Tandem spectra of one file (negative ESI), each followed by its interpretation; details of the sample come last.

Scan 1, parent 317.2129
**big peaks (50-100%)** 317.2128 [C20H29O3- precursor]
**small peaks (0-10%)** 70.8917 203.1441 [C14H19O- (loss of C6H10O2)] 204.1478 273.2228 [C19H29O- (loss of CO2)]
-> Composition C20H29O3-; not identified further. Estimated probability 0.99. Energy setting: 27.5.

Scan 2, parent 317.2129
**big peaks (50-100%)** 317.2126 [C20H29O3- precursor]
**small peaks (0-10%)** 59.0125 69.0334 105.0701 109.0284 121.0651 123.0809 [C8H11O- (loss of C12H18O2)] 163.1130 [C11H15O- (loss of C9H14O2)] 203.1435 271.2059 273.2227 [C19H29O- (loss of CO2)] 299.0204 299.2016 [C20H27O2- (loss of H2O)] 300.2053
-> Composition C20H29O3-; not identified further. Estimated probability 0.99. Energy setting: 27.5.

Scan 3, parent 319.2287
**big peaks (50-100%)** 319.2284 [C20H31O3- precursor]
**small peaks (0-10%)** 59.0126 69.0334 134.0369 [C8H6O2-•] 145.0289 [C9H5O2- (loss of C11H26O)] 273.2232 [C19H29O- (loss of CH2O2)] 274.2269 275.2390 [C19H31O- (loss of CO2)] 277.1443 301.2180 [C20H29O2- (loss of H2O)]
-> Composition C20H31O3-; not identified further. Estimated probability 1.00. Energy setting: 27.5.

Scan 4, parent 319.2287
**big peaks (50-100%)** 319.2286 [C20H31O3- precursor]
**mid-size peaks (10-50%)** 273.2231 [C19H29O- (loss of CH2O2)]
**small peaks (0-10%)** 111.0444 [C6H7O2-] 203.1438 [C14H19O- (loss of C6H12O2)] 257.1907 274.2263 275.2399 301.2179 [C20H29O2- (loss of H2O)] 302.2208
-> Composition C20H31O3-; not identified further. Estimated probability 1.00. Energy setting: 27.5.

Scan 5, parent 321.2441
**big peaks (50-100%)** 321.2441 [C20H33O3- precursor]
**mid-size peaks (10-50%)** 125.0965 [C8H13O- (loss of C12H20O2)] 277.2543 [C19H33O- (loss of CO2)]
**small peaks (0-10%)** 57.0334 59.0125 69.0334 99.0442 109.0650 127.1122 [C8H15O- (loss of C12H18O2)] 137.0963 151.1116 261.2231 [C18H29O- (loss of C2H4O2)] 278.2576 303.2348 [C20H31O2- (loss of H2O)]
-> Composition C20H33O3-; not identified further. Estimated probability 0.99. Energy setting: 27.5.

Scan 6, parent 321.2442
**big peaks (50-100%)** 207.1753 [C14H23O- (loss of C6H10O2)] 321.2441 [C20H33O3- precursor]
**mid-size peaks (10-50%)** 59.0127 179.1438 [C12H19O- (loss of C8H14O2)] 205.1598 [C14H21O- (loss of C6H12O2)] 221.1549 [C14H21O2- (loss of C6H12O)]
**small peaks (0-10%)** 69.0332 69.9348 195.1754 208.1793 222.1597 239.1660 [C14H23O3- (loss of C6H10)] 277.2533 [C19H33O- (loss of CO2)]
-> Composition C20H33O3-; not identified further. Class: Prenol lipids. Estimated probability 0.98. Energy setting: 27.5.

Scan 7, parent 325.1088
**big peaks (50-100%)** 295.0616 [C17H11O5- (loss of C2H6)] 310.0852 [C18H14O5-•] 325.1086 [C19H17O5- precursor]
**mid-size peaks (10-50%)** 267.0667 [C16H11O4- (loss of C3H6O)]
**small peaks (0-10%)** 59.0127 221.0614 [C15H9O2- (loss of C4H8O3)] 237.0559 [C15H9O3- (loss of C4H8O2)] 239.0715 [C15H11O3- (loss of C4H6O2)] 249.0557 [C16H9O3- (loss of C3H8O2)] 266.0591 271.0252 296.0649 309.0774 [C18H13O5- (loss of CH4)] 311.0886
-> C19H17O5-; most likely C19H18O5 as [M-H]-. No structure assigned. Estimated probability 1.00. Energy setting: 27.5.

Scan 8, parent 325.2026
**big peaks (50-100%)** 209.1182 [C12H17O3- (loss of C6H12O2)] 307.1921 [C18H27O4- (loss of H2O)]
**mid-size peaks (10-50%)** 59.0126
**small peaks (0-10%)** 83.0492 115.0756 125.0960 155.1073 [C9H15O2- (loss of C9H14O3)] 163.1124 [C11H15O- (loss of C7H14O4)] 165.1285 178.0995 210.1217 289.1815 [C18H25O3- (loss of 2 H2O)] 308.1956 325.2033 [C18H29O5- precursor]
-> C18H29O5-; most likely C18H30O5 as [M-H]-. No structure assigned. Class: Fatty Acyls. Estimated probability 0.95. Energy setting: 27.5.

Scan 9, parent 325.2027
**big peaks (50-100%)** 209.1183 [C12H17O3- (loss of C6H12O2)] 307.1922 [C18H27O4- (loss of H2O)]
**mid-size peaks (10-50%)** 325.2036 [C18H29O5- precursor]
**small peaks (0-10%)** 59.0126 83.0492 97.0648 115.0757 143.0708 [C7H11O3- (loss of C11H18O2)] 155.1073 [C9H15O2- (loss of C9H14O3)] 163.1124 [C11H15O- (loss of C7H14O4)] 178.0997 207.1025 [C12H15O3- (loss of C6H14O2)] 225.1132 [C12H17O4- (loss of C6H12O)] 308.1957
-> C18H29O5-; most likely C18H30O5 as [M-H]-. No structure assigned. Class: Fatty Acyls. Estimated probability 0.95. Energy setting: 27.5.

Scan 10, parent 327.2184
**big peaks (50-100%)** 209.1181 [C12H17O3- (loss of C6H14O2)] 327.2184 [C18H31O5- precursor]
**mid-size peaks (10-50%)** 129.0913 185.1179 [C10H17O3- (loss of C8H14O2)] 197.1179 [C11H17O3- (loss of C7H14O2)] 227.1289 [C12H19O4- (loss of C6H12O)]
**small peaks (0-10%)** 59.0126 83.0493 141.0912 163.1123 [C11H15O- (loss of C7H16O4)] 171.1021 210.1219 291.1977 [C18H27O3- (loss of 2 H2O)] 309.2078 [C18H29O4- (loss of H2O)]
-> C18H31O5-; most likely C18H32O5 as [M-H]-. No structure assigned. Class: Fatty Acyls. Estimated probability 0.99. Energy setting: 27.5.

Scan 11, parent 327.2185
**big peaks (50-100%)** 327.2185 [C18H31O5- precursor]
**mid-size peaks (10-50%)** 211.1341 [C12H19O3- (loss of C6H12O2)] 229.1448 [C12H21O4- (loss of C6H10O)]
**small peaks (0-10%)** 85.0285 97.0650 127.1120 171.1023 [C9H15O3- (loss of C9H16O2)] 183.1387 [C11H19O2- (loss of C7H12O3)] 185.1180 [C10H17O3- (loss of C8H14O2)] 193.1237 [C12H17O2- (loss of C6H14O3)] 209.1181 [C12H17O3- (loss of C6H14O2)] 221.1186 239.1284 291.1974 [C18H27O3- (loss of 2 H2O)]
-> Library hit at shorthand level: FA 18:2;O3 | C18H32O5 | [M-H]-. Only the carbons, unsaturation and extra oxygens of the chain are known. Energy setting: 27.5.

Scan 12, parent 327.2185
**big peaks (50-100%)** 327.2184 [C18H31O5- precursor]
**mid-size peaks (10-50%)** 171.1024 [C9H15O3- (loss of C9H16O2)] 185.1181 [C10H17O3- (loss of C8H14O2)] 201.1133 [C10H17O4- (loss of C8H14O)]
**small peaks (0-10%)** 59.0126 84.0207 99.0806 125.0966 [C8H13O-] 137.0965 155.1076 [C9H15O2- (loss of C9H16O3)] 183.1024 [C10H15O3- (loss of C8H16O2)] 197.1180 [C11H17O3- (loss of C7H14O2)] 209.1181 [C12H17O3- (loss of C6H14O2)] 291.1973 [C18H27O3- (loss of 2 H2O)]
-> C18H31O5-; most likely C18H32O5 as [M-H]-. No structure assigned. Estimated probability 0.96. Energy setting: 27.5.

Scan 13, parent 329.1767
**big peaks (50-100%)** 329.1765 [C20H25O4- precursor]
**mid-size peaks (10-50%)** 123.0808 [C8H11O-] 191.0712 [C11H11O3- (loss of C9H14O)] 205.0869 [C12H13O3- (loss of C8H12O)]
**small peaks (0-10%)** 59.0127 71.0127 102.9851 121.0654 [C8H9O-] 161.0971 [C11H13O- (loss of C9H12O3)] 192.0745 206.0909 213.1496 [C12H21O3- (loss of C8H4O)] 221.0821 [C12H13O4- (loss of C8H12)] 285.1869 [C19H25O2- (loss of CO2)]
-> Composition C20H25O4-; not identified further. Estimated probability 0.95. Energy setting: 27.5.

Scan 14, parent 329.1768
**big peaks (50-100%)** 205.1233 [C13H17O2- (loss of C7H8O2)] 329.1765 [C20H25O4- precursor]
**mid-size peaks (10-50%)** 177.1283 [C12H17O- (loss of C8H8O3)] 191.0713 [C11H11O3- (loss of C9H14O)] 205.0872 [C12H13O3- (loss of C8H12O)]
**small peaks (0-10%)** 59.0127 97.0286 123.0808 [C8H11O-] 161.0967 [C11H13O- (loss of C9H12O3)] 175.1122 206.1266 207.1025 [C12H15O3- (loss of C8H10O)] 285.1871 [C19H25O2- (loss of CO2)] 311.1657 [C20H23O3- (loss of H2O)]
-> Composition C20H25O4-; not identified further. Estimated probability 0.91. Energy setting: 27.5.

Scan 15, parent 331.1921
**big peaks (50-100%)** 331.1921 [C20H27O4- precursor]
**mid-size peaks (10-50%)** 191.0711 [C11H11O3- (loss of C9H16O)] 205.0869 [C12H13O3- (loss of C8H14O)]
**small peaks (0-10%)** 59.0126 71.0128 97.0287 123.0806 147.0811 [C10H11O- (loss of C10H16O3)] 161.0966 [C11H13O- (loss of C9H14O3)] 163.1126 [C11H15O- (loss of C9H12O3)] 192.0745 206.0935 221.0822 [C12H13O4- (loss of C8H14)] 313.1826 [C20H25O3- (loss of H2O)]
-> Composition C20H27O4-; not identified further. Estimated probability 1.00. Energy setting: 27.5.

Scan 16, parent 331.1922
**big peaks (50-100%)** 331.1921 [C20H27O4- precursor]
**mid-size peaks (10-50%)** 191.0711 [C11H11O3- (loss of C9H16O)] 205.0869 [C12H13O3- (loss of C8H14O)]
**small peaks (0-10%)** 59.0127 71.0127 97.0285 145.0289 147.0811 161.0238 [C9H5O3- (loss of C11H22O)] 192.0740 206.0916 221.0817 [C12H13O4- (loss of C8H14)] 299.0201 313.1816
-> Composition C20H27O4-; not identified further. Estimated probability 1.00. Energy setting: 27.5.

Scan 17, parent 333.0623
**big peaks (50-100%)** 255.0303 315.0517 [C16H11O7- (loss of H2O)]
**mid-size peaks (10-50%)** 151.0032 227.0351 [C13H7O4- (loss of C3H6O4)] 256.0364 283.0254 284.0331 [C15H8O6-•] 285.0401 [C15H9O6- (loss of CH4O2)] 333.0625 [C16H13O8- precursor]
**small peaks (0-10%)** 78.9578 107.0130 152.0114 178.9979 316.0554
-> C16H13O8-; most likely C16H14O8 as [M-H]-. No structure assigned. Estimated probability 0.91. Energy setting: 27.5.
Possible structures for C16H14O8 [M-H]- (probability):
0.12 COC1(c2ccc(O)cc2)Oc2cc(O)cc(O)c2C(=O)C1(O)O
0.07 COC1(O)C(=O)c2c(O)cc(O)cc2OC1(O)c1ccc(O)cc1 (in silico)
0.03 COC1(O)C(=O)c2c(O)cc(O)cc2OC1c1ccc(O)c(O)c1
0.03 COC(c1ccc(O)c(O)c1)C1(O)Oc2cc(O)cc(O)c2C1=O (in silico)
0.75 other

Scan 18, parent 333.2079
**big peaks (50-100%)** 289.2181 [C19H29O2- (loss of CO2)] 333.2079 [C20H29O4- precursor]
**small peaks (0-10%)** 271.2068 290.2218 315.1971 [C20H27O3- (loss of H2O)]
-> Composition C20H29O4-; not identified further. Estimated probability 1.00. Energy setting: 27.5.

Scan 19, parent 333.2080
**big peaks (50-100%)** 333.2078 [C20H29O4- precursor]
**mid-size peaks (10-50%)** 57.0334 109.0650 289.2181 [C19H29O2- (loss of CO2)]
**small peaks (0-10%)** 69.0334 121.0650 163.1125 [C11H15O- (loss of C9H14O3)] 179.1077 [C11H15O2- (loss of C9H14O2)] 205.1601 [C14H21O- (loss of C6H8O3)] 219.1754 [C15H23O- (loss of C5H6O3)] 231.1757 [C16H23O- (loss of C4H6O3)] 261.2242 271.2071 [C19H27O- (loss of CH2O3)] 290.2214
-> Composition C20H29O4-; not identified further. Estimated probability 0.97. Energy setting: 27.5.

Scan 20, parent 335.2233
**big peaks (50-100%)** 335.2234 [C20H31O4- precursor]
**mid-size peaks (10-50%)** 235.1705 [C15H23O2- (loss of C5H8O2)]
**small peaks (0-10%)** 69.0334 99.0442 111.0445 [C6H7O2-] 125.0964 167.1077 [C10H15O2- (loss of C10H16O2)] 236.1744 261.2232 [C18H29O- (loss of C2H2O3)] 273.2231 [C19H29O- (loss of CH2O3)] 291.2346 [C19H31O2- (loss of CO2)] 301.2174 305.2123 [C19H29O3- (loss of CH2O)] 317.2126 [C20H29O3- (loss of H2O)]
-> Composition C20H31O4-; not identified further. Estimated probability 1.00. Energy setting: 27.5.

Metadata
Source given for the study: Solidago canadensis
Mass spectrometer: Q Exactive
Study: Reference metabolome of Solidago canadensis, several tissues, redundant spectra removed
